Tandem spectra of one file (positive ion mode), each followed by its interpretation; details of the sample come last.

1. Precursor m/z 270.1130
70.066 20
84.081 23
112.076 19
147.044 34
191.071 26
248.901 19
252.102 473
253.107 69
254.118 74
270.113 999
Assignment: Fragment formulas: 252.102 C16H14NO2+, 191.071 C11H11O3+, 147.044 C9H7O2+, 84.081 C5H10N+. Composition C16H16NO3+; not identified further. Estimated probability 0.99. Retention time: 2.5 min.

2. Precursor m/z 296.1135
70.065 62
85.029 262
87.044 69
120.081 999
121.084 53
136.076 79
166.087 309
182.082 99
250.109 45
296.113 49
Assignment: Peaks explained: 182.082 C9H12NO3+, 166.087 C9H12NO2+, 120.081 C8H10N+, 85.029 C4H5O2+. Ion C14H18NO6+, likely [M+H]+ of C14H17NO6; structure open. Likely class: Carboxylic acids and derivatives. Estimated probability 0.95. Retention time: 2.6 min.
Candidates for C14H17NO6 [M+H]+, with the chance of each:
- O=C(CCC(O)C(=O)O)NC(Cc1ccccc1)C(=O)O (in silico): 0.20
- 2-[[(1R)-1-carboxy-2-phenylethyl]amino]pentanedioic acid, O=C(O)CCC(NC(Cc1ccccc1)C(=O)O)C(=O)O: 0.03
- none of these: 0.77

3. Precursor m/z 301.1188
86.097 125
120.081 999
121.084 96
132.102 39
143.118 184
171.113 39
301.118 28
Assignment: Tentative composition C16H17N2O4+. Estimated probability 0.51. Retention time: 2.6 min.
Candidates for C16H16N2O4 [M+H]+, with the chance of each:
- NC(Cc1ccccc1)C(=O)Nc1ccc(O)c(C(=O)O)c1 (in silico): 0.14
- none of these: 0.86

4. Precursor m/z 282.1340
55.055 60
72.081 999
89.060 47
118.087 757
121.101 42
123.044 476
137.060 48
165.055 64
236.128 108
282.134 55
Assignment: Fragment formulas: 236.128 C13H18NO3+, 123.044 C7H7O2+, 118.087 C5H12NO2+, 72.081 C4H10N+. Ion C14H20NO5+, likely [M+H]+ of C14H19NO5; structure open. Likely class: Carboxylic acids and derivatives. Estimated probability 0.98. Retention time: 2.7 min.
Candidates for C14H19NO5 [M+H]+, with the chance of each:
- CC(C)C(NC(=O)CCc1ccc(O)c(O)c1)C(=O)O (in silico): 0.21
- none of these: 0.79

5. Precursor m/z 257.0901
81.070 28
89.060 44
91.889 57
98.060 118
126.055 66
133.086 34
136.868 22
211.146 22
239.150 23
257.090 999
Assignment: Composition C12H14N2NaO3+; not identified further. Another ion of the same compound would help confirm this. Estimated probability 0.95. Retention time: 2.8 min.

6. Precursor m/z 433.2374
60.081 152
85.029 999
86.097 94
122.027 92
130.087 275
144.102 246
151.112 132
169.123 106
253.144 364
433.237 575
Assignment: Ion C20H37N2O6S+, likely [M+H]+ of C20H36N2O6S; structure open. Estimated probability 0.92. Retention time: 2.8 min.
Candidates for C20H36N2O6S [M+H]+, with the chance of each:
- CCCCCC=CC(CC(=O)OC(CC(=O)[O-])C[N+](C)(C)C)SCC(N)C(=O)O (in silico): 0.14
- CCCCCC=CC(CC(=O)OC(CCC(=O)[O-])[N+](C)(C)C)SCC(N)C(=O)O (in silico): 0.03
- none of these: 0.83

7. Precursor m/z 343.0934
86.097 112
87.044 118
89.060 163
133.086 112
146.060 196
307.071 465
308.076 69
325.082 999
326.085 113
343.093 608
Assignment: Main product ions: 325.082 C17H13N2O5+, 307.071 C17H11N2O4+, 146.060 C9H8NO+, 87.044 C4H7O2+. Composition C17H15N2O6+; not identified further. Estimated probability 0.95. Retention time: 2.9 min.

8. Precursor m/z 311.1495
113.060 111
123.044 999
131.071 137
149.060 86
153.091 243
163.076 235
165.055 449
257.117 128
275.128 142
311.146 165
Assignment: Assigned ions: 165.055 C9H9O3+, 153.091 C9H13O2+, 123.044 C7H7O2+. Ion C16H23O6+, likely [M+H]+ of C16H22O6; structure open. Estimated probability 0.94. Retention time: 2.9 min.
Candidates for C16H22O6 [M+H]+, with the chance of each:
- O=C(O)CCCCC(O)CC(=O)CCc1ccc(O)c(O)c1 (in silico): 0.15
- none of these: 0.85

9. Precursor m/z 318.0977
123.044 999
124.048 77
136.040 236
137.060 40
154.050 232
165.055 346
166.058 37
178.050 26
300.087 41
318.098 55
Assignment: Fragment formulas: 165.055 C9H9O3+, 136.040 C7H6NO2+, 123.044 C7H7O2+. Ion C16H16NO6+, likely [M+H]+ of C16H15NO6; structure open. Likely class: Benzene and substituted derivatives. Estimated probability 0.99. Retention time: 2.9 min.
Candidates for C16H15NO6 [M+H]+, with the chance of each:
- O=C(CCc1ccc(O)c(O)c1)Nc1ccc(O)cc1C(=O)O: 0.29
- none of these: 0.71

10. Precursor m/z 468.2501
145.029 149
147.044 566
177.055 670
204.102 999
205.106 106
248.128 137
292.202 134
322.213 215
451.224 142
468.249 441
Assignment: Fragments: 204.102 C12H14NO2+, 177.055 C10H9O3+. Composition C26H34N3O5+; not identified further. Estimated probability 1.00. Retention time: 2.9 min.

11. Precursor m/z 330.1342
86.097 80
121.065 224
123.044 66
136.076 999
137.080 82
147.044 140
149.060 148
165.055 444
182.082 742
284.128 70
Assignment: Assigned ions: 182.082 C9H12NO3+, 165.055 C9H9O3+, 149.060 C9H9O2+, 147.044 C9H7O2+, 136.076 C8H10NO+, 121.065 C8H9O+. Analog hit: a known compound | O=C(CCc1ccccc1)NC(Cc1ccc(O)cc1)C(=O)O | [M+H]+ | delta +15.9949 | +O. Formula C18H19NO5, [M+H]+. Reads as an extra oxygen (hydroxylated or oxidized form). The formula is firmer than the structure. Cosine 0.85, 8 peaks. Retention time: 3.0 min.

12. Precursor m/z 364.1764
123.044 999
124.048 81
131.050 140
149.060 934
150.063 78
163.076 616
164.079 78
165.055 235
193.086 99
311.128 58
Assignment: Ion C19H26NO6+, likely [M+NH4]+ of C19H22O6; structure open. Likely class: Diarylheptanoids. Estimated probability 0.99. Retention time: 3.0 min.
Candidates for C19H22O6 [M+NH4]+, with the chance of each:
- Hirsutanonol, O=C(CCc1ccc(O)c(O)c1)CC(O)CCc1ccc(O)c(O)c1: 0.42
- 1,7-bis(3,4-dihydroxyphenyl)-6-hydroxyheptan-3-one, O=C(CCc1ccc(O)c(O)c1)CCC(O)Cc1ccc(O)c(O)c1: 0.28
- none of these: 0.30

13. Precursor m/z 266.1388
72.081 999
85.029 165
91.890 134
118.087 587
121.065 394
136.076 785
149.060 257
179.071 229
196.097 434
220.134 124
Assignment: Peaks explained: 136.076 C8H10NO+, 72.081 C4H10N+. Composition C14H20NO4+; not identified further. Likely class: Carboxylic acids and derivatives. Estimated probability 1.00. Retention time: 3.1 min.

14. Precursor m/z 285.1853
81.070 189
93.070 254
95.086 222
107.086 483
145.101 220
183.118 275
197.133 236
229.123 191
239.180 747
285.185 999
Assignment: Assigned ions: 239.180 C18H23+, 197.133 C15H17+, 183.118 C14H15+, 107.086 C8H11+, 95.086 C7H11+, 93.070 C7H9+. Composition C19H25O2+; not identified further. Estimated probability 1.00. Retention time: 3.1 min.

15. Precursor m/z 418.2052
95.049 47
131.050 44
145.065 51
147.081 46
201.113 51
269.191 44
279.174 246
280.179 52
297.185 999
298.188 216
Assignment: No annotation. Retention time: 3.2 min.

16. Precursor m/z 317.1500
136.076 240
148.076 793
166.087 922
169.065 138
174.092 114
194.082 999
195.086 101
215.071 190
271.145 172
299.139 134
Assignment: Main product ions: 194.082 C10H12NO3+, 166.087 C9H12NO2+. Ion C17H21N2O4+, likely [M+H]+ of C17H20N2O4; structure open. Estimated probability 0.84. Retention time: 3.2 min.
Candidates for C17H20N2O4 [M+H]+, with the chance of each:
- Cc1c(C=O)[nH]c(Cc2[nH]c(C=O)c(C)c2CCC(=O)O)c1C (in silico): 0.13
- Cc1c(C=O)[nH]c(Cc2[nH]c(C=O)c(CCC(=O)O)c2C)c1C (in silico): 0.03
- none of these: 0.84

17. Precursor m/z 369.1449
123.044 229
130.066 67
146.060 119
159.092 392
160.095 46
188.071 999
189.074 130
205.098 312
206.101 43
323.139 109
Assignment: Main product ions: 323.139 C19H19N2O3+, 205.098 C11H13N2O2+, 188.071 C11H10NO2+, 159.092 C10H11N2+, 146.060 C9H8NO+, 123.044 C7H7O2+. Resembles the [M+H]+ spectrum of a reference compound (O=C(CCc1ccccc1)NC(Cc1c[nH]c2ccccc12)C(=O)O, m/z 337.1547); the precursor differs by +O2. So [M+H]+ of C20H20N2O5. Most simply two more oxygens, position undetermined. The link is tentative. Retention time: 3.3 min.

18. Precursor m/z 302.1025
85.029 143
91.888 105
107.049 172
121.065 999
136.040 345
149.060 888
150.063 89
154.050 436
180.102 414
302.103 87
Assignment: Main product ions: 154.050 C7H8NO3+, 149.060 C9H9O2+, 136.040 C7H6NO2+, 121.065 C8H9O+. Ion C16H16NO5+, likely [M+H]+ of C16H15NO5; structure open. Estimated probability 0.87. Retention time: 3.3 min.

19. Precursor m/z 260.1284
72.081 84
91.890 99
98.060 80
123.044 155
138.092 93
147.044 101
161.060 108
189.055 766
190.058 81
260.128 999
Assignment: Ion C15H18NO3+, likely [M+H]+ of C15H17NO3; structure open. Estimated probability 0.96. Retention time: 3.3 min.
Candidates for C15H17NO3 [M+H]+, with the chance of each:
- O=C(C=CC=Cc1ccc(O)c(O)c1)N1CCCC1 (in silico): 0.17
- none of these: 0.83

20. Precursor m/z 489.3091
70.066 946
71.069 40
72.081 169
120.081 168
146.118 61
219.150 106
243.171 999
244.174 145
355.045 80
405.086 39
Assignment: Assigned ions: 243.171 C12H23N2O3+, 120.081 C8H10N+, 72.081 C4H10N+, 70.066 C4H8N+. Ion C26H41N4O5+, likely [M+H]+ of C26H40N4O5; structure open. Likely class: Polypeptides. Estimated probability 0.96. Retention time: 3.4 min.
Candidates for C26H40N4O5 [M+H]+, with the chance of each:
- COC(=O)C(CC(C)C)NC(=O)C1CCCN1C(=O)C(Cc1ccccc1)NC(=O)C(N)C(C)C (in silico): 0.16
- none of these: 0.84

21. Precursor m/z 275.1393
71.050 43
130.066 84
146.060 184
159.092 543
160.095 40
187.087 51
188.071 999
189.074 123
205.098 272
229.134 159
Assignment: Fragment formulas: 229.134 C14H17N2O+, 205.098 C11H13N2O2+, 188.071 C11H10NO2+, 159.092 C10H11N2+, 146.060 C9H8NO+, 130.066 C9H8N+. Ion C15H19N2O3+, likely [M+H]+ of C15H18N2O3; structure open. Likely class: Carboxylic acids and derivatives. Estimated probability 1.00. Retention time: 3.4 min.
Candidates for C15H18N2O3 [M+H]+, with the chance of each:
- 3-(1H-indol-3-yl)-2-(2-methylpropanamido)propanoic acid, CC(C)C(=O)NC(Cc1c[nH]c2ccccc12)C(=O)O: 0.07
- C4:0 N-Acyl Tryptophan, CCCC(=O)NC(Cc1c[nH]c2ccccc12)C(=O)O (in silico): 0.05
- none of these: 0.88

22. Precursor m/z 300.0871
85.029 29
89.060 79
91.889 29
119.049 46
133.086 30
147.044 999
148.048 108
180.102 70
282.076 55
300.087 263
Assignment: Fragment formulas: 282.076 C16H12NO4+, 147.044 C9H7O2+, 119.049 C8H7O+. Composition C16H14NO5+; not identified further. Likely class: Cinnamic acids and derivatives. Estimated probability 1.00. Retention time: 3.4 min.

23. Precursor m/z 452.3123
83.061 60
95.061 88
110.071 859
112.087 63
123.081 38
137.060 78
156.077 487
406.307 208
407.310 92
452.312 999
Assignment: Fragment formulas: 406.307 C23H40N3O3+, 156.077 C6H10N3O2+, 110.071 C5H8N3+, 95.061 C5H7N2+. Ion C24H42N3O5+, likely [M+H]+ of C24H41N3O5; structure open. Likely class: Carboxylic acids and derivatives. Estimated probability 0.93. Retention time: 3.5 min.
Candidates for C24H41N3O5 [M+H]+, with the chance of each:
- O=C(O)CCCCCCCCCCCCCCCCC(=O)NC(Cc1cnc[nH]1)C(=O)O (in silico): 0.12
- O=C(CCCCCCCC1OC1CCCCCCCCO)NC(Cc1cnc[nH]1)C(=O)O (in silico): 0.04
- none of these: 0.84

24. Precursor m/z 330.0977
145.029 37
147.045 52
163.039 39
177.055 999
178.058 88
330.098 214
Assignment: Assigned ions: 177.055 C10H9O3+, 147.045 C9H7O2+. Composition C17H16NO6+; not identified further. Estimated probability 1.00. Retention time: 3.5 min.

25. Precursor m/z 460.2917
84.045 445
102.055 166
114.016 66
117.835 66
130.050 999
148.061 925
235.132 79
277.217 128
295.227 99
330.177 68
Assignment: Peaks explained: 295.227 C18H31O3+, 277.217 C18H29O2+, 148.061 C5H10NO4+, 130.050 C5H8NO3+, 102.055 C4H8NO2+, 84.045 C4H6NO+. Ion C23H42NO8+, likely [M+H]+ of C23H41NO8; structure open. Likely class: Carboxylic acids and derivatives. Estimated probability 0.91. Retention time: 3.5 min.

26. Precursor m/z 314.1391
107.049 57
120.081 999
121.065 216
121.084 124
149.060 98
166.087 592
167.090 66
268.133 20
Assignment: Fragments: 166.087 C9H12NO2+, 121.065 C8H9O+, 120.081 C8H10N+. Level 3: related to the [M+H]+ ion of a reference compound, O=C(CCc1ccccc1)NC(Cc1ccccc1)C(=O)O, with +O (+15.9949 Da). So [M+H]+ of C18H19NO4. Probably an extra oxygen (hydroxylated or oxidized form); the site is not known. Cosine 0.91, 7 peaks. Retention time: 3.5 min.

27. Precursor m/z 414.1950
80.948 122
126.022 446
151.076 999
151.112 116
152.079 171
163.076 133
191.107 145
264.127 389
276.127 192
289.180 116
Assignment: Ion C20H32NO6S+, likely [M+H]+ of C20H31NO6S; structure open. Likely class: Benzopyrans. Estimated probability 0.94. Retention time: 3.6 min.
Candidates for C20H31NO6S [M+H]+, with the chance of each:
- Cc1c(O)cc2c(c1C)OC(C)(CCCC(C)C(=O)NCCS(=O)(=O)O)CC2 (in silico): 0.21
- none of these: 0.79

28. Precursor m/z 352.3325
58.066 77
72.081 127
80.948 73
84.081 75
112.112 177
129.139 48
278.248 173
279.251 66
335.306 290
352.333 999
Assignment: Fragments: 335.306 C21H39N2O+, 278.248 C18H32NO+, 112.112 C7H14N+, 84.081 C5H10N+, 72.081 C4H10N+, 58.066 C3H8N+. Ion C21H42N3O+, likely [M+H]+ of C21H41N3O; structure open. Likely class: Carboximidic acids and derivatives. Estimated probability 0.92. Retention time: 3.6 min.

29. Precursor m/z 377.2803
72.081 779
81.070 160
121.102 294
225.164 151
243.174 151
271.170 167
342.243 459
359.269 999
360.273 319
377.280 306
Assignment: Fragment formulas: 359.269 C22H35N2O2+, 342.243 C22H32NO2+, 243.174 C17H23O+, 121.102 C9H13+, 81.070 C6H9+, 72.081 C4H10N+. Ion C22H37N2O3+, likely [M+H]+ of C22H36N2O3; structure open. Estimated probability 0.93. Retention time: 3.7 min.

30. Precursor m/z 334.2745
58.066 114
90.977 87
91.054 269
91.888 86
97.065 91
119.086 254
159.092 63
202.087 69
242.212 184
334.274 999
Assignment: Composition C21H36NO2+; not identified further. Estimated probability 0.92. Retention time: 3.8 min.

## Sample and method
Species: Homo sapiens
MS platform: Q Exactive
Preparation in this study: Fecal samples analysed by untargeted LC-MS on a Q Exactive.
Clinical group: inflammatory bowel disease
Material: feces
Dataset: IBD Stool Samples Metabolomics
Tags: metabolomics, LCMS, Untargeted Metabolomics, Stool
